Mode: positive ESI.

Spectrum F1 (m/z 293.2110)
large, 15-100%: 71.0492 [C4H7O+]	81.0699 [C6H9+]	85.0648 [C5H9O+]	93.0699 [C7H9+]	95.0855 [C7H11+ loss of C11H18O3]	99.0441 [C5H7O2+ loss of C13H22O]	99.0804 [C6H11O+ loss of C12H18O2]	105.0699 [C8H9+ loss of C10H20O3]	107.0855 [C8H11+ loss of C10H18O3]	109.0648 [C7H9O+ loss of C11H20O2]	109.1012 [C8H13+ loss of C10H16O3]	119.0856 [C9H11+ loss of C9H18O3]	123.0804 [C8H11O+ loss of C10H18O2]	125.0961 [C8H13O+ loss of C10H16O2]	127.1117 [C8H15O+ loss of C10H14O2]	133.1011 [C10H13+ loss of C8H16O3]	135.0804 [C9H11O+ loss of C9H18O2]	135.1168 [C10H15+ loss of C8H14O3]	147.1168 [C11H15+ loss of C7H14O3]	149.0961 [C10H13O+ loss of C8H16O2]	153.0910 [C9H13O2+ loss of C9H16O]	155.1066 [C9H15O2+ loss of C9H14O]	171.1167	175.1480 [C13H19+ loss of C5H10O3]	189.1274 [C13H17O+ loss of C5H12O2]	257.1899 [C18H25O+ loss of 2 H2O]	275.2005 [C18H27O2+ loss of H2O]	293.2108 [precursor]
ID: Ion formula C18H29O3+; adduct and structure open. Retention 3.8 min.

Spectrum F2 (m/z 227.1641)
large, 15-100%: 71.0492 [C4H7O+ loss of C9H16O2]	81.0699 [C6H9+ loss of C7H14O3]	85.0648 [C5H9O+ loss of C8H14O2]	93.0699 [C7H9+ loss of C6H14O3]	95.0855 [C7H11+ loss of C6H12O3]	99.0441 [C5H7O2+ loss of C8H16O]	99.0805 [C6H11O+ loss of C7H12O2]	107.0855 [C8H11+ loss of C5H12O3]	109.1012 [C8H13+ loss of C5H10O3]	111.0440 [C6H7O2+ loss of C7H16O]	121.1011 [C9H13+ loss of C4H10O3]	123.0804 [C8H11O+ loss of C5H12O2]	125.0960 [C8H13O+ loss of C5H10O2]	127.0754 [C7H11O2+ loss of C6H12O]	127.1117 [C8H15O+ loss of C5H8O2]	133.1012 [C10H13+ loss of C3H10O3]	149.0598	149.1324 [C11H17+ loss of C2H6O3]	151.1117 [C10H15O+ loss of C3H8O2]	163.1117 [C11H15O+ loss of C2H8O2]	167.0702	173.1325 [C13H17+ loss of 3 H2O]	177.0545	181.1222 [C11H17O2+ loss of C2H6O]	191.1068	191.1429 [C13H19O+ loss of 2 H2O]	209.1173	209.1529 [C13H21O2+ loss of H2O]
ID: C13H23O3+; most likely C13H22O3 as [M+H]+. No structure assigned. Retention 3.8 min.

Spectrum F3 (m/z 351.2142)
large, 15-100%: 351.2137 [precursor]
small, 0-15%: 93.0699 [C7H9+]	95.0856 [C7H11+]	99.0441 [C5H7O2+]	107.0855 [C8H11+]	109.0647 [C7H9O+]	123.0806 [C8H11O+]	125.0961 [C8H13O+]	127.0753 [C7H11O2+]	135.0801 [C9H11O+]	149.0961 [C10H13O+]	167.0680 [C7H12NaO3+ loss of C11H20O2]	207.1356 [C11H20NaO2+ loss of C7H12O3]	235.0940 [C11H16NaO4+ loss of C7H16O]	251.1255 [C12H20NaO4+ loss of C6H12O]	277.1050	293.1361 [C14H22NaO5+ loss of C4H10]	293.1721 [C15H26NaO4+ loss of C3H6O]	315.1946	333.1674	333.2038 [C18H30NaO4+ loss of H2O]	334.2057
ID: C18H32NaO5+; most likely C18H32O5 as [M+Na]+. No structure assigned. Retention 3.8 min.

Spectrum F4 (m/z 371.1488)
large, 15-100%: 167.0702 [C9H11O3+]	175.0753 [C11H11O2+ loss of C10H12O4]	187.0753 [C12H11O2+ loss of C9H12O4]	341.1380 [C20H21O5+ loss of CH2O]
small, 0-15%: 59.0494 [C3H7O+]	81.0699 [C6H9+]	89.0596	95.0854 [C7H11+]	99.0440 [C5H7O2+]	107.0492 [C7H7O+]	107.0854 [C8H11+]	109.0648 [C7H9O+]	123.0439 [C7H7O2+]	125.0962 [C8H13O+]	127.0753 [C7H11O2+]	129.0698 [C10H9+]	133.0647 [C9H9O+]	161.0597 [C10H9O2+]	168.0735	191.0700 [C11H11O3+ loss of C10H12O3]	199.0754 [C13H11O2+ loss of C8H12O4]	219.0648 [C12H11O4+ loss of C9H12O2]	249.0910 [C17H13O2+ loss of C4H10O4]	281.1170 [C18H17O3+ loss of C3H6O3]	289.0855 [C19H13O3+ loss of C2H10O3]	309.1118 [C19H17O4+ loss of C2H6O2]	321.1118 [C20H17O4+ loss of CH6O2]	353.1394 [C21H21O5+ loss of H2O]
ID: Tentative composition C21H23O6+. Retention 3.8 min.

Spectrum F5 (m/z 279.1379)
large, 15-100%: 211.0751 [C14H11O2+ loss of C5H8]	225.0908 [C15H13O2+ loss of C4H6]	237.0907 [C16H13O2+ loss of C3H6]	279.1375 [precursor]
small, 0-15%: 79.0542 [C6H7+]	81.0698 [C6H9+ loss of C13H10O2]	107.0490 [C7H7O+ loss of C12H12O]	109.0284 [C6H5O2+ loss of C13H14]	116.0619	117.0698 [C9H9+ loss of C10H10O2]	123.0440 [C7H7O2+ loss of C12H12]	129.0697 [C10H9+ loss of C9H10O2]	131.0491 [C9H7O+ loss of C10H12O]	132.0571	133.0648 [C9H9O+ loss of C10H10O]	135.0803 [C9H11O+ loss of C10H8O]	145.0647 [C10H9O+ loss of C9H10O]	149.0231	170.1087	199.0753 [C13H11O2+ loss of C6H8]	212.0785	223.0752 [C15H11O2+ loss of C4H8]	226.0940	232.1694	233.1724	238.0955	251.1062 [C17H15O2+ loss of C2H4]	261.1271 [C19H17O+ loss of H2O]
ID: Ion formula C19H19O2+; adduct and structure open. Retention 3.8 min.

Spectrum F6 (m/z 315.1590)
large, 15-100%: 149.0596 [C9H9O2+ loss of C10H14O2]	211.0752 [C14H11O2+ loss of C5H12O2]	225.0908 [C15H13O2+ loss of C4H10O2]	237.0908 [C16H13O2+ loss of C3H10O2]	279.1376 [C19H19O2+ loss of 2 H2O]
small, 0-15%: 81.0698 [C6H9+]	105.0335 [C7H5O+]	107.0491 [C7H7O+]	109.0647 [C7H9O+]	117.0698	123.0440 [C7H7O2+ loss of C12H16O2]	125.0960 [C8H13O+ loss of C11H10O3]	131.0491 [C9H7O+ loss of C10H16O3]	132.0573	133.0649	150.0630	161.0960 [C11H13O+ loss of C8H10O3]	189.1120	199.0754 [C13H11O2+ loss of C6H12O2]	212.0786	223.0753	226.0940	238.0951	241.0858 [C15H13O3+ loss of C4H10O]	253.1219	280.1410	283.0959	297.1474 [C19H21O3+ loss of H2O]
ID: Ion formula C19H23O4+; adduct and structure open. Retention 3.8 min.

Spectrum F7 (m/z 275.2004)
large, 15-100%: 81.0699 [C6H9+ loss of C12H18O2]	85.0647 [C5H9O+ loss of C13H18O]	93.0698 [C7H9+ loss of C11H18O2]	95.0854 [C7H11+ loss of C11H16O2]	99.0440 [C5H7O2+ loss of C13H20]	105.0698 [C8H9+ loss of C10H18O2]	107.0855 [C8H11+ loss of C10H16O2]	109.0648 [C7H9O+ loss of C11H18O]	109.1011 [C8H13+ loss of C10H14O2]	119.0855 [C9H11+ loss of C9H16O2]	121.1012 [C9H13+ loss of C9H14O2]	123.0804 [C8H11O+ loss of C10H16O]	125.0961 [C8H13O+ loss of C10H14O]	133.1012 [C10H13+ loss of C8H14O2]	135.0804 [C9H11O+ loss of C9H16O]	135.1167 [C10H15+ loss of C8H12O2]	137.0960 [C9H13O+ loss of C9H14O]	145.1010 [C11H13+ loss of C7H14O2]	147.1167 [C11H15+ loss of C7H12O2]	149.0960 [C10H13O+ loss of C8H14O]	157.1010 [C12H13+ loss of C6H14O2]	159.1168 [C12H15+ loss of C6H12O2]	175.1479 [C13H19+ loss of C5H8O2]	189.1273 [C13H17O+ loss of C5H10O]	199.1485 [C15H19+ loss of C3H8O2]	217.1590 [C15H21O+ loss of C3H6O]	257.1893 [C18H25O+ loss of H2O]	275.1998 [precursor]
ID: Ion formula C18H27O2+; adduct and structure open. Retention 3.8 min.

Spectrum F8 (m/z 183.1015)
large, 15-100%: 93.0699 [C7H9+ loss of C3H6O3]	95.0491 [C6H7O+ loss of C4H8O2]	95.0855 [C7H11+ loss of C3H4O3]	97.0648 [C6H9O+ loss of C4H6O2]	99.0441 [C5H7O2+ loss of C5H8O]	113.9637	123.0440 [C7H7O2+ loss of C3H8O]	123.0804 [C8H11O+ loss of C2H4O2]	125.0597 [C7H9O2+ loss of C3H6O]	131.9742	137.0961 [C9H13O+ loss of CH2O2]	140.0467 [C7H8O3+•]	147.0803 [C10H11O+ loss of 2 H2O]	155.0702 [C8H11O3+ loss of C2H4]	159.9691	165.0909 [C10H13O2+ loss of H2O]	183.1016 [precursor]
small, 0-15%: 71.0492 [C4H7O+ loss of C6H8O2]	72.0808	72.9371	81.0699 [C6H9+ loss of C4H6O3]	100.0757	109.1012 [C8H13+ loss of C2H2O3]	119.0855 [C9H11+ loss of CH2O2 + H2O]	141.0910 [C8H13O2+ loss of C2H2O]	141.9585	154.9902	155.1063 [C9H15O2+ loss of CO]
ID: Ion formula C10H15O3+; adduct and structure open. Retention 3.9 min.

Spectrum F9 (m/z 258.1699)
large, 15-100%: 86.0600 [C4H8NO+ loss of C9H16O3]	95.0855 [C7H11+ loss of C6H13NO4]	104.0706 [C4H10NO2+ loss of C9H14O2]	137.0960 [C9H13O+ loss of C4H11NO3]	155.1065 [C9H15O2+ loss of C4H9NO2]	240.1593 [C13H22NO3+ loss of H2O]	258.1701 [precursor]
small, 0-15%: 55.0545	67.0543	69.0335	71.0492	81.0697	85.0284 [C4H5O2+ loss of C9H19NO2]	87.0441 [C4H7O2+ loss of C9H17NO2]	93.0698 [C7H9+ loss of C6H15NO4]	99.0441	99.0803	101.0598	109.1012 [C8H13+ loss of C5H11NO4]	113.0596	119.0855 [C9H11+ loss of C4H13NO4]	154.1223 [C9H16NO+ loss of C4H8O3]	156.1100	194.1538	222.1487 [C13H20NO2+ loss of 2 H2O]	241.1625
ID: C13H24NO4+; most likely C13H23NO4 as [M+H]+. No structure assigned. Retention 3.9 min.

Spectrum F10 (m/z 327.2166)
large, 15-100%: 59.0494 [C3H7O+]	71.0492 [C4H7O+]	81.0699 [C6H9+]	83.0491 [C5H7O+]	85.0648 [C5H9O+]	89.0597	93.0699 [C7H9+]	95.0491 [C6H7O+]	95.0855 [C7H11+]	99.0441 [C5H7O2+]	99.0804 [C6H11O+]	101.0598 [C5H9O2+]	107.0855 [C8H11+]	109.0648 [C7H9O+]	109.1012 [C8H13+]	111.0804 [C7H11O+]	121.1011 [C9H13+]	123.0804 [C8H11O+]	125.0961 [C8H13O+]	127.0754 [C7H11O2+]	135.0805 [C9H11O+ loss of C9H20O4]	137.0597 [C8H9O2+ loss of C10H22O3]	143.1067 [C8H15O2+ loss of C10H16O3]	153.0908 [C9H13O2+ loss of C9H18O3]	163.1116 [C11H15O+ loss of C7H16O4]	273.1848 [C18H25O2+ loss of 3 H2O]	291.1954 [C18H27O3+ loss of 2 H2O]	309.2059 [C18H29O4+ loss of H2O]
ID: Ion formula C18H31O5+; adduct and structure open. Retention 3.9 min.

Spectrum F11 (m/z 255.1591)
large, 15-100%: 141.0909 [C8H13O2+ loss of C6H10O2]	169.0858 [C9H13O3+ loss of C5H10O]	209.1536 [C13H21O2+ loss of CH2O2]
small, 0-15%: 69.0343	71.0499	81.0699 [C6H9+ loss of C8H14O4]	93.0698	95.0855 [C7H11+ loss of C7H12O4]	97.0647	99.0441 [C5H7O2+ loss of C9H16O2]	107.0857	109.0647	109.1013	111.0803	121.1010	123.0803 [C8H11O+ loss of C6H12O3]	133.1012	149.0596	151.0753 [C9H11O2+ loss of C5H12O2]	151.1115	157.0859	170.0893	191.1429	219.1379	226.1219	235.1274	237.1478 [C14H21O3+ loss of H2O]	255.1574 [precursor]
ID: Ion formula C14H23O4+; adduct and structure open. Retention 3.9 min.

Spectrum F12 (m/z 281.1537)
large, 15-100%: 107.0491 [C7H7O+ loss of C12H14O]	133.0648 [C9H9O+ loss of C10H12O]	147.0803 [C10H11O+ loss of C9H10O]	161.0960 [C11H13O+ loss of C8H8O]	181.0495	187.1117 [C13H15O+ loss of C6H6O]	263.1271
small, 0-15%: 81.0698	99.0440	108.0524	109.0648	121.0647 [C8H9O+ loss of C11H12O]	134.0682	135.0440 [C8H7O2+ loss of C11H14]	135.0803	139.0388	145.0645	149.0961	151.0389	163.0389	173.0962	175.1115	182.0528	188.1152	233.1172	245.1170	263.1636	281.1530 [precursor]
ID: Ion formula C19H21O2+; adduct and structure open. Retention 3.9 min.

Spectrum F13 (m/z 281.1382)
large, 15-100%: 107.0491 [C7H7O+ loss of C8H14O4]	133.0647 [C9H9O+ loss of C6H12O4]	147.0803 [C10H11O+ loss of C5H10O4]	163.0388 [C9H7O3+ loss of C6H14O2]	181.0494 [C9H9O4+ loss of C6H12O]	187.1116 [C13H15O+ loss of C2H6O4]	245.1172 [C15H17O3+ loss of 2 H2O]	263.1279 [C15H19O4+ loss of H2O]	281.1387 [precursor]
small, 0-15%: 81.0698 [C6H9+]	95.0493 [C6H7O+ loss of C9H14O4]	99.0440 [C5H7O2+ loss of C10H14O3]	107.0855 [C8H11+ loss of C7H10O5]	108.0525	109.0648 [C7H9O+ loss of C8H12O4]	121.0646 [C8H9O+ loss of C7H12O4]	135.0440 [C8H7O2+ loss of C7H14O3]	135.0802 [C9H11O+ loss of C6H10O4]	139.0388 [C7H7O3+ loss of C8H14O2]	145.0645 [C10H9O+ loss of C5H12O4]	149.0960 [C10H13O+ loss of C5H8O4]	151.0388 [C8H7O3+ loss of C7H14O2]	153.0912 [C9H13O2+ loss of C6H8O3]	161.0959 [C11H13O+ loss of C4H8O4]	182.0528	233.1173 [C14H17O3+ loss of CH4O2]	245.1535	263.1638
ID: Ion formula C15H21O5+; adduct and structure open. Retention 3.9 min.

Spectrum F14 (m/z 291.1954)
large, 15-100%: 99.0440 [C5H7O2+ loss of C13H20O]	109.1012 [C8H13+ loss of C10H14O3]	119.0855 [C9H11+ loss of C9H16O3]	133.1011 [C10H13+ loss of C8H14O3]	135.0804 [C9H11O+ loss of C9H16O2]	137.0960 [C9H13O+ loss of C9H14O2]	139.0389 [C7H7O3+ loss of C11H20]	145.1011 [C11H13+ loss of C7H14O3]	147.1167 [C11H15+ loss of C7H12O3]	163.1116 [C11H15O+ loss of C7H12O2]	173.1325 [C13H17+ loss of C5H10O3]	197.1325 [C15H17+ loss of C3H10O3]	215.1430 [C15H19O+ loss of C3H8O2]	255.1743 [C18H23O+ loss of 2 H2O]	273.1846 [C18H25O2+ loss of H2O]	291.1953 [precursor]
small, 0-15%: 71.0492 [C4H7O+]	93.0699 [C7H9+ loss of C11H18O3]	95.0491 [C6H7O+ loss of C12H20O2]	95.0855 [C7H11+ loss of C11H16O3]	105.0699 [C8H9+ loss of C10H18O3]	107.0854 [C8H11+ loss of C10H16O3]	109.0647 [C7H9O+ loss of C11H18O2]	121.1011 [C9H13+ loss of C9H14O3]	123.0439 [C7H7O2+ loss of C11H20O]	149.0960 [C10H13O+ loss of C8H14O2]	153.0909 [C9H13O2+ loss of C9H14O]	213.1635 [C16H21+ loss of C2H6O3]
ID: C18H27O3+; most likely C18H26O3 as [M+H]+. No structure assigned. Retention 4.0 min.

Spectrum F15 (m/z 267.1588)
large, 15-100%: 81.0698 [C6H9+ loss of C9H14O4]	85.0647 [C5H9O+ loss of C10H14O3]	93.0698 [C7H9+ loss of C8H14O4]	95.0491 [C6H7O+ loss of C9H16O3]	95.0855 [C7H11+ loss of C8H12O4]	99.0440 [C5H7O2+ loss of C10H16O2]	101.0596 [C5H9O2+ loss of C10H14O2]	107.0854 [C8H11+ loss of C7H12O4]	109.0647 [C7H9O+ loss of C8H14O3]	111.0803 [C7H11O+ loss of C8H12O3]	119.0854 [C9H11+ loss of C6H12O4]	121.0647 [C8H9O+ loss of C7H14O3]	121.1011 [C9H13+ loss of C6H10O4]	123.0804 [C8H11O+ loss of C7H12O3]	127.0753 [C7H11O2+ loss of C8H12O2]	135.0804 [C9H11O+ loss of C6H12O3]	139.0753 [C8H11O2+ loss of C7H12O2]	145.1011 [C11H13+ loss of C4H10O4]	149.0959 [C10H13O+ loss of C5H10O3]	167.1067 [C10H15O2+ loss of C5H8O2]	171.1167 [C13H15+ loss of C2H8O4]	189.1273 [C13H17O+ loss of C2H6O3]	191.1065 [C12H15O2+ loss of C3H8O2]	207.1378 [C13H19O2+ loss of C2H4O2]	209.1170 [C12H17O3+ loss of C3H6O]	231.1378 [C15H19O2+ loss of 2 H2O]	249.1481 [C15H21O3+ loss of H2O]	267.1586 [precursor]
ID: Ion formula C15H23O4+; adduct and structure open. Retention 4.0 min.

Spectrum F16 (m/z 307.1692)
large, 15-100%: 107.0490 [C7H7O+]	131.0490 [C9H7O+ loss of C12H16O]	133.0646 [C9H9O+ loss of C12H14O]	147.0802 [C10H11O+ loss of C11H12O]	159.0802 [C11H11O+ loss of C10H12O]	173.0959 [C12H13O+ loss of C9H10O]	187.1115 [C13H15O+ loss of C8H8O]	213.1271 [C15H17O+ loss of C6H6O]	307.1691 [precursor]
small, 0-15%: 108.0523	121.0646 [C8H9O+ loss of C13H14O]	132.0523	145.0645	157.0645	161.0957	171.0801	174.0992	175.1114	188.1149	189.1272 [C13H17O+ loss of C8H6O]
ID: Ion formula C21H23O2+; adduct and structure open. Retention 4.0 min.

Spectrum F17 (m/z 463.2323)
large, 15-100%: 107.0491 [C7H7O+]	131.0491 [C9H7O+]	133.0647 [C9H9O+]	147.0803 [C10H11O+]	173.0596 [C11H9O2+]	187.1116 [C13H15O+]	307.1691	349.1794 [C23H25O3+ loss of C2H10O5]
small, 0-15%: 85.0284 [C4H5O2+]	103.0390 [C4H7O3+]	121.0647 [C8H9O+]	145.0647 [C10H9O+]	157.0647 [C11H9O+]	159.0803 [C11H11O+]	161.0959 [C11H13O+]	171.0801 [C12H11O+]	173.0959 [C12H13O+]	185.0959 [C13H13O+]	189.1273 [C13H17O+]	197.0598 [C13H9O2+]	213.1273 [C15H17O+]	283.1691 [C19H23O2+ loss of C6H12O6]	308.1725	319.1687 [C22H23O2+ loss of C3H12O6]	331.1682	350.1827	373.1796 [C25H25O3+ loss of H10O5]	391.1898
ID: C25H34O8, [M+H]+: 2-[1,7-bis(4-hydroxyphenyl)heptan-3-yloxy]-6-(hydroxymethyl)oxane-3,4,5-triol or an isomer (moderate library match). OCC1OC(OC(CCCCc2ccc(O)cc2)CCc2ccc(O)cc2)C(O)C(O)C1O. Retention 4.0 min.

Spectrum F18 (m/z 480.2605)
large, 15-100%: 107.0491 [C7H7O+]	189.1273 [C13H17O+]	283.1692 [C19H23O2+ loss of C6H15NO6]
small, 0-15%: 69.0335 [C4H5O+]	85.0284 [C4H5O2+]	87.0440	89.0596	93.0699	95.0491 [C6H7O+]	97.0284 [C5H5O2+]	99.0441	107.0854	108.0524	109.0648	121.0646 [C8H9O+]	123.0803	123.1169	125.0961	127.0389 [C6H7O3+]	133.0647 [C9H9O+]	137.0597	145.0494 [C6H9O4+]	147.0803 [C10H11O+]	149.0960	151.1115	175.1112	284.1725	335.1838
ID: Tentative: 2-[1,7-bis(4-hydroxyphenyl)heptan-3-yloxy]-6-(hydroxymethyl)oxane-3,4,5-triol (C25H34O8, [M+NH4]+), OCC1OC(OC(CCCCc2ccc(O)cc2)CCc2ccc(O)cc2)C(O)C(O)C1O, or a close isomer. Retention 4.1 min.

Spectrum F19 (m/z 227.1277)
large, 15-100%: 95.0854 [C7H11+ loss of C5H8O4]	135.1167 [C10H15+ loss of C2H4O4]	145.1010 [C11H13+ loss of CH6O4]	163.1115 [C11H15O+ loss of CH2O2 + H2O]	181.1221 [C11H17O2+ loss of CH2O2]	227.1274 [precursor]
small, 0-15%: 67.0543 [C5H7+ loss of C7H12O4]	71.0491 [C4H7O+ loss of C8H12O3]	79.0542 [C6H7+ loss of C6H12O4]	81.0698 [C6H9+ loss of C6H10O4]	83.0854 [C6H11+ loss of C6H8O4]	93.0698 [C7H9+ loss of C5H10O4]	99.0440	107.0490 [C7H7O+ loss of C5H12O3]	107.0854 [C8H11+ loss of C4H8O4]	109.1011 [C8H13+ loss of C4H6O4]	119.0854 [C9H11+ loss of C3H8O4]	121.0646 [C8H9O+ loss of C4H10O3]	121.1010 [C9H13+ loss of C3H6O4]	123.0803	125.0960 [C8H13O+ loss of C4H6O3]	151.1116	164.1150	167.0700	183.1014	191.1064 [C12H15O2+ loss of 2 H2O]	209.1167 [C12H17O3+ loss of H2O]	209.1526
ID: Level 3: related to the [M+H]+ ion of Dodecanedioic acid, O=C(O)CCCCCCCCCCC(=O)O, with -H4 (-4.0313 Da). Likely C12H18O4, observed as [M+H]+. The scaffold is a hypothesis. Retention 4.1 min.

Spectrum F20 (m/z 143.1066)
large, 15-100%: 55.0546 [C4H7+ loss of C4H8O2]	71.0492 [C4H7O+ loss of C4H8O]	73.0648 [C4H9O+ loss of C4H6O]	83.0490 [C5H7O+ loss of C3H8O]	83.0855 [C6H11+ loss of C2H4O2]	85.0647 [C5H9O+ loss of C3H6O]	97.1011 [C7H13+ loss of CH2O2]	98.0600	107.0854 [C8H11+ loss of 2 H2O]	120.0235	125.0233	125.0960 [C8H13O+ loss of H2O]	143.1066 [precursor]
small, 0-15%: 57.0701 [C4H9+ loss of C4H6O2]	59.0495 [C3H7O+ loss of C5H8O]	67.0544	69.0336 [C4H5O+ loss of C4H10O]	69.0700 [C5H9+ loss of C3H6O2]	72.0525	81.0698 [C6H9+ loss of C2H6O2]	85.0283 [C4H5O2+ loss of C4H10]	97.0078	97.0284	97.0647 [C6H9O+ loss of C2H6O]	98.0962	108.0887	125.0597	126.0992
ID: Ion formula C8H15O2+; adduct and structure open. Retention 4.1 min.

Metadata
Source given for the study: built environment
Mass spectrometer: Q Exactive
Sample: material: metal surface swab; surface location: stair_handrail; setting: office building; method: C18 positive ESI Q Exactive Plus; extract: 50% ethanol
Dataset: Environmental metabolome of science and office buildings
